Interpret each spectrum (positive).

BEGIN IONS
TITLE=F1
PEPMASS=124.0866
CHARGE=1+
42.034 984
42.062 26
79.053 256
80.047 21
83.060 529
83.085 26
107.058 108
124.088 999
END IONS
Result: Composition C6H10N3+; not identified further.
Annotated peaks: m/z 124.088 C6H10N3+ (precursor) | m/z 83.060 C4H7N2+ (C2H3N lost) | m/z 42.034 C2H4N+ (C4H6N2 lost)

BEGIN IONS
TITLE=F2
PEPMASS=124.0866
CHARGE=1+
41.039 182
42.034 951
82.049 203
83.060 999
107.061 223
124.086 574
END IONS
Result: Composition C6H10N3+; not identified further.
Annotated peaks: m/z 124.086 C6H10N3+ (precursor) | m/z 107.061 C6H7N2+ (NH3 lost) | m/z 83.060 C4H7N2+ (C2H3N lost) | m/z 42.034 C2H4N+ (C4H6N2 lost) | m/z 41.039 C3H5+ (C3H5N3 lost)

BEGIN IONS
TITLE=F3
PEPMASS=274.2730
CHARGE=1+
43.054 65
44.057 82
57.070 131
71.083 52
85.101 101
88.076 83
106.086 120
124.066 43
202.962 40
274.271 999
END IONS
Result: Ion C16H36NO2+, likely [M+H]+ of C16H35NO2; structure open.
Candidates, with the chance of each: Lauryldiethanolamine, CCCCCCCCCCCCN(CCO)CCO as [M+H]+ (30%) | Palmitic acid, CCCCCCCCCCCCCCCC(=O)O as [M+NH4]+ (8%) | Methyl pentadecanoate, CCCCCCCCCCCCCCC(=O)OC as [M+NH4]+ (3%) | something else (59%)
Annotated peaks: m/z 274.271 C16H36NO2+ (precursor) | m/z 106.086 C4H12NO2+ | m/z 88.076 C4H10NO+ | m/z 85.101 C6H13+ | m/z 57.070 C4H9+ | m/z 43.054 C3H7+

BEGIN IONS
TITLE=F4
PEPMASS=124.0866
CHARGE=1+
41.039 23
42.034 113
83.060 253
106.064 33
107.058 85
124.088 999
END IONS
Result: Composition C6H10N3+; not identified further.
Annotated peaks: m/z 124.088 C6H10N3+ (precursor) | m/z 83.060 C4H7N2+ (C2H3N lost) | m/z 42.034 C2H4N+ (C4H6N2 lost) | m/z 41.039 C3H5+ (C3H5N3 lost)

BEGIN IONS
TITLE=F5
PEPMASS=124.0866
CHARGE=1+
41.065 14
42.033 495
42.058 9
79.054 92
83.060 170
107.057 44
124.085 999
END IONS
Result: Composition C6H10N3+; not identified further.
Annotated peaks: m/z 124.085 C6H10N3+ (precursor) | m/z 83.060 C4H7N2+ (C2H3N lost) | m/z 42.033 C2H4N+ (C4H6N2 lost)

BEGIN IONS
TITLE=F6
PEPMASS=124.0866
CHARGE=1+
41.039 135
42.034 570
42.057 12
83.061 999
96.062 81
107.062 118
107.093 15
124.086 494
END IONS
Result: Composition C6H10N3+; not identified further.
Annotated peaks: m/z 124.086 C6H10N3+ (precursor) | m/z 83.061 C4H7N2+ (C2H3N lost) | m/z 42.034 C2H4N+ (C4H6N2 lost) | m/z 41.039 C3H5+ (C3H5N3 lost)

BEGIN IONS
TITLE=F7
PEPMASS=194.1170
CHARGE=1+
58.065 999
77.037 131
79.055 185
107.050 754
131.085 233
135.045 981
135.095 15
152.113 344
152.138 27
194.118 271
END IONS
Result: Composition C11H16NO2+; not identified further.
Annotated peaks: m/z 194.118 C11H16NO2+ (precursor) | m/z 135.045 C8H7O2+ (C3H9N lost) | m/z 131.085 C10H11+ (CH5NO2 lost) | m/z 107.050 C7H7O+ (C4H9NO lost) | m/z 58.065 C3H8N+

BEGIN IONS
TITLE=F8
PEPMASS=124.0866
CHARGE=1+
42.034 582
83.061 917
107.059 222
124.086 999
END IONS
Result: Composition C6H10N3+; not identified further.
Annotated peaks: m/z 124.086 C6H10N3+ (precursor) | m/z 107.059 C6H7N2+ (NH3 lost) | m/z 83.061 C4H7N2+ (C2H3N lost) | m/z 42.034 C2H4N+ (C4H6N2 lost)

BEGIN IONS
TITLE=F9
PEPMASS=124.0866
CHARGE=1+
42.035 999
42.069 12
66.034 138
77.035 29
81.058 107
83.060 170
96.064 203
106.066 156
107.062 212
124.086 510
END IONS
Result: Ion C6H10N3+, likely [M+H]+ of C6H9N3; structure open.
Candidates for C6H9N3 [M+H]+, with the chance of each: 2,4,6-trimethyl-1,3,5-triazine, Cc1nc(C)nc(C)n1 (15%) | Cyanomethine, Cc1cc(N)nc(C)n1 (9%) | 2,5-dimethylpyrimidin-4-amine, Cc1ncc(C)c(N)n1 (3%) | something else (73%)
Annotated peaks: m/z 124.086 C6H10N3+ (precursor) | m/z 83.060 C4H7N2+ (C2H3N lost) | m/z 66.034 C4H4N+ (C2H6N2 lost) | m/z 42.035 C2H4N+ (C4H6N2 lost)

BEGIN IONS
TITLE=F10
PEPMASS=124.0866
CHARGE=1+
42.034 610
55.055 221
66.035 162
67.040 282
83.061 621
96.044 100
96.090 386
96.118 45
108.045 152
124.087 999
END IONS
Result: Composition C6H10N3+; not identified further.
Annotated peaks: m/z 124.087 C6H10N3+ (precursor) | m/z 83.061 C4H7N2+ (C2H3N lost) | m/z 66.035 C4H4N+ (C2H6N2 lost) | m/z 55.055 C4H7+ (C2H3N3 lost) | m/z 42.034 C2H4N+ (C4H6N2 lost)

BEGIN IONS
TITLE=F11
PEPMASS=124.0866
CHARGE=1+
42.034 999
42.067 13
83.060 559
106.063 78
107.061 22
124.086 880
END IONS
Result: Composition C6H10N3+; not identified further.
Annotated peaks: m/z 124.086 C6H10N3+ (precursor) | m/z 83.060 C4H7N2+ (C2H3N lost) | m/z 42.034 C2H4N+ (C4H6N2 lost)

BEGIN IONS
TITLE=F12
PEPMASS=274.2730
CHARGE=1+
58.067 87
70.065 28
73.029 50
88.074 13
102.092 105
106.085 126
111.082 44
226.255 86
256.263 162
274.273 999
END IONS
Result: Composition C16H36NO2+; not identified further.
Annotated peaks: m/z 274.273 C16H36NO2+ (precursor) | m/z 256.263 C16H34NO+ (H2O lost) | m/z 73.029 C3H5O2+

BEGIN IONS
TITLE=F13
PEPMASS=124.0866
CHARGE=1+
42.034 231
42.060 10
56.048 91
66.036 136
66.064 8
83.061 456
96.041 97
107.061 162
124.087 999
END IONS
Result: Composition C6H10N3+; not identified further.
Annotated peaks: m/z 124.087 C6H10N3+ (precursor) | m/z 107.061 C6H7N2+ (NH3 lost) | m/z 83.061 C4H7N2+ (C2H3N lost) | m/z 56.048 C3H6N+ (C3H4N2 lost) | m/z 42.034 C2H4N+ (C4H6N2 lost)

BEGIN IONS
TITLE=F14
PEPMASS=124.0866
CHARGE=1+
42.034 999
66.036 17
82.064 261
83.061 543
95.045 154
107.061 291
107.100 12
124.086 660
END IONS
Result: Composition C6H10N3+; not identified further.
Annotated peaks: m/z 124.086 C6H10N3+ (precursor) | m/z 83.061 C4H7N2+ (C2H3N lost) | m/z 82.064 C5H8N+ (CH2N2 lost) | m/z 42.034 C2H4N+ (C4H6N2 lost)

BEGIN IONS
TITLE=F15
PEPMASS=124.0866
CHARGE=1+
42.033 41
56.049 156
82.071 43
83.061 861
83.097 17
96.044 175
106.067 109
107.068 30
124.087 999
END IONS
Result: Composition C6H10N3+; not identified further.
Annotated peaks: m/z 124.087 C6H10N3+ (precursor) | m/z 83.061 C4H7N2+ (C2H3N lost) | m/z 56.049 C3H6N+ (C3H4N2 lost) | m/z 42.033 C2H4N+ (C4H6N2 lost)

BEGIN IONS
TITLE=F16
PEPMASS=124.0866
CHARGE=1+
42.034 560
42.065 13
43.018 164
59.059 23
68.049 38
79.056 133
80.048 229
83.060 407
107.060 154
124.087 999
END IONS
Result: Composition C6H10N3+; not identified further.
Annotated peaks: m/z 124.087 C6H10N3+ (precursor) | m/z 107.060 C6H7N2+ (NH3 lost) | m/z 83.060 C4H7N2+ (C2H3N lost) | m/z 68.049 C4H6N+ (C2H4N2 lost) | m/z 42.034 C2H4N+ (C4H6N2 lost)

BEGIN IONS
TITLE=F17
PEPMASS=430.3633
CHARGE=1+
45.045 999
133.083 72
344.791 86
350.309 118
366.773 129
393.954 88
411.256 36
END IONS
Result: Not annotated.

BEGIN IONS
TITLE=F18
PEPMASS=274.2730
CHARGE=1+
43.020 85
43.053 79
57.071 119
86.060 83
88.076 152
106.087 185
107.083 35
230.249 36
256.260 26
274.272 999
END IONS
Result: Composition C16H36NO2+; not identified further.
Candidates, with the chance of each: Palmitic acid, CCCCCCCCCCCCCCCC(=O)O as [M+NH4]+ (30%) | Lauryldiethanolamine, CCCCCCCCCCCCN(CCO)CCO as [M+H]+ (16%) | something else (54%)
Annotated peaks: m/z 274.272 C16H36NO2+ (precursor) | m/z 230.249 C14H32NO+ (C2H4O lost) | m/z 106.087 C4H12NO2+ | m/z 88.076 C4H10NO+ | m/z 86.060 C4H8NO+ | m/z 57.071 C4H9+ | m/z 43.053 C3H7+

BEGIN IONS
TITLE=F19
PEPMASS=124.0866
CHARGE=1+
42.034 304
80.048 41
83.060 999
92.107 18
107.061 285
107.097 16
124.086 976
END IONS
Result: Composition C6H10N3+; not identified further.
Annotated peaks: m/z 124.086 C6H10N3+ (precursor) | m/z 107.061 C6H7N2+ (NH3 lost) | m/z 83.060 C4H7N2+ (C2H3N lost) | m/z 80.048 C5H6N+ (CH4N2 lost) | m/z 42.034 C2H4N+ (C4H6N2 lost)

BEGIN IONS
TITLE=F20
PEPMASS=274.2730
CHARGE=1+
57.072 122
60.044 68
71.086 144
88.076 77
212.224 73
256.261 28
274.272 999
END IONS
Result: Ion C16H36NO2+, likely [M+H]+ of C16H35NO2; structure open.
Candidates, with the chance of each: Lauryldiethanolamine, CCCCCCCCCCCCN(CCO)CCO as [M+H]+ (37%) | Palmitic acid, CCCCCCCCCCCCCCCC(=O)O as [M+NH4]+ (5%) | something else (58%)
Annotated peaks: m/z 274.272 C16H36NO2+ (precursor) | m/z 88.076 C4H10NO+ | m/z 71.086 C5H11+ | m/z 60.044 C2H6NO+

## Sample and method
Sample origin: Homo sapiens
MS platform: 6545 Q-TOF LC/MS
Study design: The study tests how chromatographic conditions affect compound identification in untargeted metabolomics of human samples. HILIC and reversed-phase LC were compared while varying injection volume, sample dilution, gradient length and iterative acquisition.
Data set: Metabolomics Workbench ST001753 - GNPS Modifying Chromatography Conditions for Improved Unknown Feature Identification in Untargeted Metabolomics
Keywords: GNPS
Repository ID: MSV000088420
